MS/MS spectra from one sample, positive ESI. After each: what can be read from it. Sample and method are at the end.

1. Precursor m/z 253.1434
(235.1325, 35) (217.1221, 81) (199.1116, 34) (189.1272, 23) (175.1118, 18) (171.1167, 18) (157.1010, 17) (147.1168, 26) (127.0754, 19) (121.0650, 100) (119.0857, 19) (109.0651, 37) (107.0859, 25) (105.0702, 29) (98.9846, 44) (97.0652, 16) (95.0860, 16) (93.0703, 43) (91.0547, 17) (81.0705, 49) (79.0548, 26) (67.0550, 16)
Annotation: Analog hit: Verrucarol | CC1=CC2OC3CC(O)C(C)(C2(CO)CC1)C31CO1 | [M+H]+ | delta -14.0157 | -CH2. Formula C14H20O4, [M+H]+. Treat the relationship as a lead only. Energy setting: 27.5.
Annotated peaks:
- m/z 67.0550 C5H7+
- m/z 79.0548 C6H7+
- m/z 81.0705 C6H9+
- m/z 91.0547 C7H7+
- m/z 93.0703 C7H9+
- m/z 95.0860 C7H11+
- m/z 97.0652 C6H9O+
- m/z 105.0702 C8H9+
- m/z 107.0859 C8H11+
- m/z 109.0651 C7H9O+
- m/z 119.0857 C9H11+
- m/z 121.0650 C8H9O+
- m/z 127.0754 C7H11O2+
- m/z 147.1168 C11H15+
- m/z 157.1010 C12H13+
- m/z 171.1167 C13H15+
- m/z 175.1118 C12H15O+
- m/z 189.1272 C13H17O+
- m/z 199.1116 C14H15O+
- m/z 217.1221 C14H17O2+
- m/z 235.1325 C14H19O3+

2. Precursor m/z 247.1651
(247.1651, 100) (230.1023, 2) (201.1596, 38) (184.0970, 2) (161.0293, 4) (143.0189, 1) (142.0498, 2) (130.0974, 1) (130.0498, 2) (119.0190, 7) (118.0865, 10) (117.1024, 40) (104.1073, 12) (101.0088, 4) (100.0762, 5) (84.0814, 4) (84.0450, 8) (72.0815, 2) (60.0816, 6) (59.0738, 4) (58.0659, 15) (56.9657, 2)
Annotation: Composition C11H23N2O4+; not identified further. Energy setting: 27.5.
Annotated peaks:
- m/z 58.0659 C3H8N+
- m/z 60.0816 C3H10N+
- m/z 72.0815 C4H10N+
- m/z 84.0450 C4H6NO+
- m/z 84.0814 C5H10N+
- m/z 100.0762 C5H10NO+
- m/z 104.1073 C5H14NO+
- m/z 117.1024 C5H13N2O+
- m/z 118.0865 C5H12NO2+
- m/z 130.0498 C5H8NO3+
- m/z 184.0970 C9H14NO3+
- m/z 201.1596 C10H21N2O2+
- m/z 247.1651 C11H23N2O4+ (precursor)

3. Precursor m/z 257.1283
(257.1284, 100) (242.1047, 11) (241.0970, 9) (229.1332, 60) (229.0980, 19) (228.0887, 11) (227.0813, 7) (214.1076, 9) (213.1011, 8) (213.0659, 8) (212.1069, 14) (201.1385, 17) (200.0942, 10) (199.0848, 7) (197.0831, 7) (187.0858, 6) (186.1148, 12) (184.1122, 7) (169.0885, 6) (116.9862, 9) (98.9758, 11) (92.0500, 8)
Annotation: Composition C15H17N2O2+; not identified further. Energy setting: 27.5.
Annotated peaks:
- m/z 92.0500 C6H6N+
- m/z 184.1122 C13H14N+
- m/z 186.1148 C12H14N2+•
- m/z 197.0831 C13H11NO+•
- m/z 200.0942 C12H12N2O+•
- m/z 201.1385 C13H17N2+
- m/z 212.1069 C14H14NO+
- m/z 213.0659 C12H9N2O2+
- m/z 227.0813 C13H11N2O2+
- m/z 228.0887 C13H12N2O2+•
- m/z 229.0980 C13H13N2O2+
- m/z 229.1332 C14H17N2O+
- m/z 241.0970 C14H13N2O2+
- m/z 242.1047 C14H14N2O2+•
- m/z 257.1284 C15H17N2O2+ (precursor)

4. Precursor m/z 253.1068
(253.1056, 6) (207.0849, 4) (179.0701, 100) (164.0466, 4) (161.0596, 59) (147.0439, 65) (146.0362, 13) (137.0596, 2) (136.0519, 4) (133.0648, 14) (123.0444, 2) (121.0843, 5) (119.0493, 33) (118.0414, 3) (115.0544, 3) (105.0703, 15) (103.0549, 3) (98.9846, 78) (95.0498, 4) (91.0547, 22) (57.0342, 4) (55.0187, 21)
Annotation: Composition C13H17O5+; not identified further. Energy setting: 27.5.
Annotated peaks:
- m/z 55.0187 C3H3O+
- m/z 91.0547 C7H7+
- m/z 105.0703 C8H9+
- m/z 119.0493 C8H7O+
- m/z 133.0648 C9H9O+
- m/z 146.0362 C9H6O2+•
- m/z 147.0439 C9H7O2+
- m/z 161.0596 C10H9O2+
- m/z 179.0701 C10H11O3+
- m/z 253.1056 C13H17O5+ (precursor)

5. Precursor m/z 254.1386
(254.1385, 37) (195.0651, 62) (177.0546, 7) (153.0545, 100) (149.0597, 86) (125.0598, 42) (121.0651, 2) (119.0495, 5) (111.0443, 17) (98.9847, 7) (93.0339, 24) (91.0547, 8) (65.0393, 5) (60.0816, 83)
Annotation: Composition C13H20NO4+; not identified further. Energy setting: 27.5.
Annotated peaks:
- m/z 60.0816 C3H10N+
- m/z 65.0393 C5H5+
- m/z 91.0547 C7H7+
- m/z 93.0339 C6H5O+
- m/z 111.0443 C6H7O2+
- m/z 119.0495 C8H7O+
- m/z 125.0598 C7H9O2+
- m/z 149.0597 C9H9O2+
- m/z 153.0545 C8H9O3+
- m/z 177.0546 C10H9O3+
- m/z 195.0651 C10H11O4+
- m/z 254.1385 C13H20NO4+ (precursor)

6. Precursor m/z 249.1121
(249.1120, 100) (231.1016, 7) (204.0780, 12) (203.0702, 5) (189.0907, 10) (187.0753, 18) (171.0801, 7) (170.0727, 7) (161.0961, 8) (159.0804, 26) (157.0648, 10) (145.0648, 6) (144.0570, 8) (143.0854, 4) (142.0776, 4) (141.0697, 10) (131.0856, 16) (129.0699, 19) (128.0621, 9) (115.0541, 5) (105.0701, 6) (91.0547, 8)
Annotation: Composition C14H17O4+; not identified further. Energy setting: 27.5.
Annotated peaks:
- m/z 91.0547 C7H7+
- m/z 105.0701 C8H9+
- m/z 115.0541 C9H7+
- m/z 128.0621 C10H8+•
- m/z 129.0699 C10H9+
- m/z 131.0856 C10H11+
- m/z 141.0697 C11H9+
- m/z 142.0776 C11H10+•
- m/z 143.0854 C11H11+
- m/z 144.0570 C10H8O+•
- m/z 145.0648 C10H9O+
- m/z 157.0648 C11H9O+
- m/z 159.0804 C11H11O+
- m/z 161.0961 C11H13O+
- m/z 170.0727 C12H10O+•
- m/z 171.0801 C12H11O+
- m/z 187.0753 C12H11O2+
- m/z 189.0907 C12H13O2+
- m/z 203.0702 C12H11O3+
- m/z 204.0780 C12H12O3+•
- m/z 231.1016 C14H15O3+
- m/z 249.1120 C14H17O4+ (precursor)

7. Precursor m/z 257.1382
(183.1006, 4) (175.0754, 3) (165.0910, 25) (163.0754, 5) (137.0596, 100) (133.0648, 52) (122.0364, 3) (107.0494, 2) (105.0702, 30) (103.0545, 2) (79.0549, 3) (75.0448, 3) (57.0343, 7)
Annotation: Ion C13H21O5+, likely [M+H]+ of C13H20O5; structure open. Energy setting: 27.5.
Structure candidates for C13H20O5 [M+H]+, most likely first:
- 2-[4-(3-Hydroxypropyl)-2-methoxyphenoxy]-1,3-propanediol, COc1cc(CCCO)ccc1OC(CO)CO (50%)
- none of these (50%)
Annotated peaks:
- m/z 57.0343 C3H5O+
- m/z 105.0702 C8H9+
- m/z 133.0648 C9H9O+
- m/z 137.0596 C8H9O2+
- m/z 163.0754 C10H11O2+
- m/z 165.0910 C10H13O2+

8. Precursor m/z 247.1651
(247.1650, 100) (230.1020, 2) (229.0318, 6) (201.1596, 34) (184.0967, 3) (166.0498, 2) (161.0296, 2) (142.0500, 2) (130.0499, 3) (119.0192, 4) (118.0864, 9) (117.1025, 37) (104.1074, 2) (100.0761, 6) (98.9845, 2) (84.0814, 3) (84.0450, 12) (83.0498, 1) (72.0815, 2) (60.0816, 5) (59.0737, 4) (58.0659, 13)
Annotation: Composition C11H23N2O4+; not identified further. Energy setting: 27.5.
Annotated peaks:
- m/z 58.0659 C3H8N+
- m/z 60.0816 C3H10N+
- m/z 72.0815 C4H10N+
- m/z 83.0498 C5H7O+
- m/z 84.0450 C4H6NO+
- m/z 84.0814 C5H10N+
- m/z 100.0761 C5H10NO+
- m/z 104.1074 C5H14NO+
- m/z 117.1025 C5H13N2O+
- m/z 118.0864 C5H12NO2+
- m/z 130.0499 C5H8NO3+
- m/z 184.0967 C9H14NO3+
- m/z 201.1596 C10H21N2O2+
- m/z 247.1650 C11H23N2O4+ (precursor)

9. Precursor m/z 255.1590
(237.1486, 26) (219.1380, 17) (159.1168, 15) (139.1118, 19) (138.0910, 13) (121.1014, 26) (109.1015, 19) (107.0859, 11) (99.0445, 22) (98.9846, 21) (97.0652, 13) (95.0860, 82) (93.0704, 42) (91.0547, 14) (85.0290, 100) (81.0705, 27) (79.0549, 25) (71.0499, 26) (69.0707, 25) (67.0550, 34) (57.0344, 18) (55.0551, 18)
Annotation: Composition C14H23O4+; not identified further. Energy setting: 27.5.
Annotated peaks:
- m/z 55.0551 C4H7+
- m/z 57.0344 C3H5O+
- m/z 67.0550 C5H7+
- m/z 69.0707 C5H9+
- m/z 71.0499 C4H7O+
- m/z 79.0549 C6H7+
- m/z 81.0705 C6H9+
- m/z 85.0290 C4H5O2+
- m/z 91.0547 C7H7+
- m/z 93.0704 C7H9+
- m/z 95.0860 C7H11+
- m/z 97.0652 C6H9O+
- m/z 99.0445 C5H7O2+
- m/z 107.0859 C8H11+
- m/z 109.1015 C8H13+
- m/z 121.1014 C9H13+
- m/z 139.1118 C9H15O+
- m/z 159.1168 C12H15+
- m/z 219.1380 C14H19O2+
- m/z 237.1486 C14H21O3+

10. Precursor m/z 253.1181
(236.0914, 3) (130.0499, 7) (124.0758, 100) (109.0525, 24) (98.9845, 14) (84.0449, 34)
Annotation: Ion C12H17N2O4+, likely [M+H]+ of C12H16N2O4; structure open. Likely class: Carboxylic acids and derivatives. Energy setting: 27.5.
Structure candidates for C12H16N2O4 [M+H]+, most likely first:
- COc1ccccc1NC(=O)CCC(N)C(=O)O (in silico) (19%)
- none of these (81%)
Annotated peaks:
- m/z 84.0449 C4H6NO+
- m/z 109.0525 C6H7NO+•
- m/z 124.0758 C7H10NO+
- m/z 130.0499 C5H8NO3+

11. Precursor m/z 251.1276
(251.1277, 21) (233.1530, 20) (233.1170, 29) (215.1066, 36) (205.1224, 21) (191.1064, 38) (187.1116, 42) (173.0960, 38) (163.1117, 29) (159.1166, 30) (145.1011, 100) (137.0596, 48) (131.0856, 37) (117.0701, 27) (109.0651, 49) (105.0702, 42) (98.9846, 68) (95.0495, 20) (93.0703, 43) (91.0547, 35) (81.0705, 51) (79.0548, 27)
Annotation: Composition C14H19O4+; not identified further. Energy setting: 27.5.
Annotated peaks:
- m/z 79.0548 C6H7+
- m/z 81.0705 C6H9+
- m/z 91.0547 C7H7+
- m/z 93.0703 C7H9+
- m/z 95.0495 C6H7O+
- m/z 105.0702 C8H9+
- m/z 109.0651 C7H9O+
- m/z 117.0701 C9H9+
- m/z 131.0856 C10H11+
- m/z 137.0596 C8H9O2+
- m/z 145.1011 C11H13+
- m/z 159.1166 C12H15+
- m/z 163.1117 C11H15O+
- m/z 173.0960 C12H13O+
- m/z 187.1116 C13H15O+
- m/z 191.1064 C12H15O2+
- m/z 205.1224 C13H17O2+
- m/z 215.1066 C14H15O2+
- m/z 233.1170 C14H17O3+
- m/z 251.1277 C14H19O4+ (precursor)

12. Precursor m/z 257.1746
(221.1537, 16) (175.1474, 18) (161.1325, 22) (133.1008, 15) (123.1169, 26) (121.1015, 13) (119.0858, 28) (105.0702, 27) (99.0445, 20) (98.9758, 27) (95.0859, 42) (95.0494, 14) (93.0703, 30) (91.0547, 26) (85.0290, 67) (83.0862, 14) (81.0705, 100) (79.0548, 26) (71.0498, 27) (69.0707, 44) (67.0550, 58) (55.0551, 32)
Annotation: Composition C14H25O4+; not identified further. Energy setting: 27.5.
Annotated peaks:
- m/z 55.0551 C4H7+
- m/z 67.0550 C5H7+
- m/z 69.0707 C5H9+
- m/z 71.0498 C4H7O+
- m/z 79.0548 C6H7+
- m/z 81.0705 C6H9+
- m/z 83.0862 C6H11+
- m/z 85.0290 C4H5O2+
- m/z 91.0547 C7H7+
- m/z 93.0703 C7H9+
- m/z 95.0494 C6H7O+
- m/z 95.0859 C7H11+
- m/z 99.0445 C5H7O2+
- m/z 105.0702 C8H9+
- m/z 119.0858 C9H11+
- m/z 121.1015 C9H13+
- m/z 123.1169 C9H15+
- m/z 133.1008 C10H13+
- m/z 161.1325 C12H17+
- m/z 175.1474 C13H19+
- m/z 221.1537 C14H21O2+

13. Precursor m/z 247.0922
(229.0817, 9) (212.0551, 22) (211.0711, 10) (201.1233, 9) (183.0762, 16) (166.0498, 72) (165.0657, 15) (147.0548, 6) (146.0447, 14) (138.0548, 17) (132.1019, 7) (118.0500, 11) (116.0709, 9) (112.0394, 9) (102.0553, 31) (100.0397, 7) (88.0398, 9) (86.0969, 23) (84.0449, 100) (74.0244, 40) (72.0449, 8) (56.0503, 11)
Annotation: Ion C9H15N2O6+, likely [M+H]+ of C9H14N2O6; structure open. Energy setting: 27.5.
Structure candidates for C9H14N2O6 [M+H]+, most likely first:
- NC(CC(O)C(=O)NC1(C(=O)O)CC1)C(=O)O (in silico) (13%)
- NC(CCC(=O)O)C(=O)NC(C=O)CC(=O)O (5%)
- none of these (82%)
Annotated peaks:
- m/z 56.0503 C3H6N+
- m/z 72.0449 C3H6NO+
- m/z 74.0244 C2H4NO2+
- m/z 84.0449 C4H6NO+
- m/z 86.0969 C5H12N+
- m/z 88.0398 C3H6NO2+
- m/z 100.0397 C4H6NO2+
- m/z 102.0553 C4H8NO2+
- m/z 112.0394 C5H6NO2+
- m/z 116.0709 C5H10NO2+
- m/z 118.0500 C4H8NO3+
- m/z 132.1019 C6H14NO2+
- m/z 138.0548 C7H8NO2+
- m/z 146.0447 C5H8NO4+
- m/z 147.0548 C8H7N2O+
- m/z 165.0657 C8H9N2O2+
- m/z 166.0498 C8H8NO3+
- m/z 183.0762 C8H11N2O3+
- m/z 211.0711 C9H11N2O4+
- m/z 212.0551 C9H10NO5+
- m/z 229.0817 C9H13N2O5+

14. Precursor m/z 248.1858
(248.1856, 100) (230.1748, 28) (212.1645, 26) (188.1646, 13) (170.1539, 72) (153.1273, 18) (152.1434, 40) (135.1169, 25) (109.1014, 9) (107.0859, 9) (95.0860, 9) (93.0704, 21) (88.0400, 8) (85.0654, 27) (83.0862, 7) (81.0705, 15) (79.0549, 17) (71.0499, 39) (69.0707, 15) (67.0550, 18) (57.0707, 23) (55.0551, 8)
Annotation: Composition C12H26NO4+; not identified further. Energy setting: 27.5.
Annotated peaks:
- m/z 55.0551 C4H7+
- m/z 57.0707 C4H9+
- m/z 67.0550 C5H7+
- m/z 69.0707 C5H9+
- m/z 71.0499 C4H7O+
- m/z 79.0549 C6H7+
- m/z 81.0705 C6H9+
- m/z 83.0862 C6H11+
- m/z 85.0654 C5H9O+
- m/z 88.0400 C3H6NO2+
- m/z 93.0704 C7H9+
- m/z 95.0860 C7H11+
- m/z 107.0859 C8H11+
- m/z 109.1014 C8H13+
- m/z 135.1169 C10H15+
- m/z 152.1434 C10H18N+
- m/z 153.1273 C10H17O+
- m/z 170.1539 C10H20NO+
- m/z 188.1646 C10H22NO2+
- m/z 212.1645 C12H22NO2+
- m/z 230.1748 C12H24NO3+
- m/z 248.1856 C12H26NO4+ (precursor)

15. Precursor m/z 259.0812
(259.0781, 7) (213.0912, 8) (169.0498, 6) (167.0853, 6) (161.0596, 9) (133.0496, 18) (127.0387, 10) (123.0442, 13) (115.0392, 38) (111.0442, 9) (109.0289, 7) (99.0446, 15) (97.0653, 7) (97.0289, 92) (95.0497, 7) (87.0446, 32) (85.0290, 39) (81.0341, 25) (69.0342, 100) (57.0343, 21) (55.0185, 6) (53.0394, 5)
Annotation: Composition C11H15O7+; not identified further. Energy setting: 27.5.
Annotated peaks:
- m/z 53.0394 C4H5+
- m/z 55.0185 C3H3O+
- m/z 57.0343 C3H5O+
- m/z 69.0342 C4H5O+
- m/z 81.0341 C5H5O+
- m/z 85.0290 C4H5O2+
- m/z 87.0446 C4H7O2+
- m/z 95.0497 C6H7O+
- m/z 97.0289 C5H5O2+
- m/z 97.0653 C6H9O+
- m/z 99.0446 C5H7O2+
- m/z 109.0289 C6H5O2+
- m/z 111.0442 C6H7O2+
- m/z 115.0392 C5H7O3+
- m/z 123.0442 C7H7O2+
- m/z 127.0387 C6H7O3+
- m/z 133.0496 C5H9O4+
- m/z 161.0596 C10H9O2+
- m/z 169.0498 C8H9O4+

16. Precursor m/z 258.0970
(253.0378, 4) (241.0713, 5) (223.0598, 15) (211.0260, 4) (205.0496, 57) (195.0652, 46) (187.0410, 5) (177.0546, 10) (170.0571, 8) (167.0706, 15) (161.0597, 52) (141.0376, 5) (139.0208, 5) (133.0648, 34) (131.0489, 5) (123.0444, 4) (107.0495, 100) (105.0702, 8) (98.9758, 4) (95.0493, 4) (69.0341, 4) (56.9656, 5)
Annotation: Ion C11H16NO6+, likely [M+NH4]+ of C11H12O6; structure open. Energy setting: 27.5.
Structure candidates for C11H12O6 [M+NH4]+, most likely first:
- Eucomic acid, O=C(O)CC(O)(Cc1ccc(O)cc1)C(=O)O (32%)
- none of these (68%)
Annotated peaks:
- m/z 105.0702 C8H9+
- m/z 107.0495 C7H7O+
- m/z 131.0489 C9H7O+
- m/z 133.0648 C9H9O+
- m/z 161.0597 C10H9O2+
- m/z 167.0706 C9H11O3+
- m/z 177.0546 C10H9O3+
- m/z 195.0652 C10H11O4+
- m/z 205.0496 C11H9O4+
- m/z 223.0598 C11H11O5+
- m/z 241.0713 C11H13O6+

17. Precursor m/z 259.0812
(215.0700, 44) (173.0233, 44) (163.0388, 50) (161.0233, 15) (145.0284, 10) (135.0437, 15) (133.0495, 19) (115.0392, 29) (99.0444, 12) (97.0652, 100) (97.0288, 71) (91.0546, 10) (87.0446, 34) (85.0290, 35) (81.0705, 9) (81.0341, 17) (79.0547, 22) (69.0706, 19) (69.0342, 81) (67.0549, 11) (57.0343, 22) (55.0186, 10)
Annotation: Composition C11H15O7+; not identified further. Energy setting: 27.5.
Annotated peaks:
- m/z 55.0186 C3H3O+
- m/z 57.0343 C3H5O+
- m/z 67.0549 C5H7+
- m/z 69.0342 C4H5O+
- m/z 69.0706 C5H9+
- m/z 79.0547 C6H7+
- m/z 81.0341 C5H5O+
- m/z 81.0705 C6H9+
- m/z 85.0290 C4H5O2+
- m/z 87.0446 C4H7O2+
- m/z 91.0546 C7H7+
- m/z 97.0288 C5H5O2+
- m/z 97.0652 C6H9O+
- m/z 99.0444 C5H7O2+
- m/z 115.0392 C5H7O3+
- m/z 133.0495 C5H9O4+
- m/z 135.0437 C8H7O2+
- m/z 145.0284 C9H5O2+
- m/z 161.0233 C9H5O3+
- m/z 163.0388 C9H7O3+

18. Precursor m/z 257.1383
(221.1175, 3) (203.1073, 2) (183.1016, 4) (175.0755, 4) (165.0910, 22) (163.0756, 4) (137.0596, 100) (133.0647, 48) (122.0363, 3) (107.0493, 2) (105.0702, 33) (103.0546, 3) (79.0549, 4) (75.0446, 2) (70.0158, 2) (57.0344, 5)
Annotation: Ion C13H21O5+, likely [M+H]+ of C13H20O5; structure open. Energy setting: 27.5.
Structure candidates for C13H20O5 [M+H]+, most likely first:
- 2-[4-(3-Hydroxypropyl)-2-methoxyphenoxy]-1,3-propanediol, COc1cc(CCCO)ccc1OC(CO)CO (50%)
- none of these (50%)
Annotated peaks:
- m/z 57.0344 C3H5O+
- m/z 79.0549 C6H7+
- m/z 105.0702 C8H9+
- m/z 133.0647 C9H9O+
- m/z 137.0596 C8H9O2+
- m/z 163.0756 C10H11O2+
- m/z 165.0910 C10H13O2+

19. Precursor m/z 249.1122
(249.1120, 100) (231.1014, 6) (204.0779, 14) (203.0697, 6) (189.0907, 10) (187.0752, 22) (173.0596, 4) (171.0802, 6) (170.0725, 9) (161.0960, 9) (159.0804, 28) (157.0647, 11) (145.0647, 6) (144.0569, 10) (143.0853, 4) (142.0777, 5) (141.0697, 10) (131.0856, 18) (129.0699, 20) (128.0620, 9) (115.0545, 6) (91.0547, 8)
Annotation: Composition C14H17O4+; not identified further. Energy setting: 27.5.
Annotated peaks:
- m/z 91.0547 C7H7+
- m/z 115.0545 C9H7+
- m/z 128.0620 C10H8+•
- m/z 129.0699 C10H9+
- m/z 131.0856 C10H11+
- m/z 141.0697 C11H9+
- m/z 142.0777 C11H10+•
- m/z 143.0853 C11H11+
- m/z 144.0569 C10H8O+•
- m/z 145.0647 C10H9O+
- m/z 157.0647 C11H9O+
- m/z 159.0804 C11H11O+
- m/z 161.0960 C11H13O+
- m/z 170.0725 C12H10O+•
- m/z 171.0802 C12H11O+
- m/z 173.0596 C11H9O2+
- m/z 187.0752 C12H11O2+
- m/z 189.0907 C12H13O2+
- m/z 203.0697 C12H11O3+
- m/z 204.0779 C12H12O3+•
- m/z 231.1014 C14H15O3+
- m/z 249.1120 C14H17O4+ (precursor)

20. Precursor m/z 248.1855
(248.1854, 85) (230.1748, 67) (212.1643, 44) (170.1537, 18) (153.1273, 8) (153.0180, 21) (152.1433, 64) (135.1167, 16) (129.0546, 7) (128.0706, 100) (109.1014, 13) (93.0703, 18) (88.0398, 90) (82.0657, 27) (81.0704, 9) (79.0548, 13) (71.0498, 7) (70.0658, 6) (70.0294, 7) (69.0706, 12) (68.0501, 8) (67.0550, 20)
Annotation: Ion C12H26NO4+, likely [M+H]+ of C12H25NO4; structure open. Energy setting: 27.5.
Annotated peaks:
- m/z 67.0550 C5H7+
- m/z 68.0501 C4H6N+
- m/z 69.0706 C5H9+
- m/z 70.0294 C3H4NO+
- m/z 70.0658 C4H8N+
- m/z 71.0498 C4H7O+
- m/z 79.0548 C6H7+
- m/z 81.0704 C6H9+
- m/z 82.0657 C5H8N+
- m/z 88.0398 C3H6NO2+
- m/z 93.0703 C7H9+
- m/z 109.1014 C8H13+
- m/z 128.0706 C6H10NO2+
- m/z 129.0546 C6H9O3+
- m/z 135.1167 C10H15+
- m/z 152.1433 C10H18N+
- m/z 153.1273 C10H17O+
- m/z 170.1537 C10H20NO+
- m/z 212.1643 C12H22NO2+
- m/z 230.1748 C12H24NO3+
- m/z 248.1854 C12H26NO4+ (precursor)

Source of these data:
Organism listed for the study: Stachyurus yunnanensis
MS platform: Q Exactive
Project: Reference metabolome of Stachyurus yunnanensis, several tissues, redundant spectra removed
